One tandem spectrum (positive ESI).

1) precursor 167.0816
strong (>30%): 81.0705 [C6H9+ (loss of C2H2N2O2)] 84.9603 109.0651 [C7H9O+ (loss of CH2N2O)] 123.0806 149.0709 [C8H9N2O+ (loss of H2O)] 167.0814 [precursor]
medium (5-30%): 106.0655 [C7H8N+ (loss of CH3NO2)] 116.9664 123.0918 [C7H11N2+ (loss of CO2)] 124.0758 [C7H10NO+ (loss of HNCO)]
Annotation?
Likely formula C8H10N2O2 ([M+H]+, ion C8H11N2O2+). Estimated probability 0.97. tR 1.8 min.
Candidates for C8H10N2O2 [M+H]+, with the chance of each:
  (3-amino-4-methylphenyl)carbamic acid, Cc1ccc(NC(=O)O)cc1N: 0.10
  other: 0.90

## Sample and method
Sample origin: Homo sapiens
Instrument: Q Exactive
Preparation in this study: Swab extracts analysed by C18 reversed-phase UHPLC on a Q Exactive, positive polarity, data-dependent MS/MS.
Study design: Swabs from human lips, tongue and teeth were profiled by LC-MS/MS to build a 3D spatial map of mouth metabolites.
Material: mouth swab
Method: C18 RP-UHPLC, Q Exactive, positive mode
Project: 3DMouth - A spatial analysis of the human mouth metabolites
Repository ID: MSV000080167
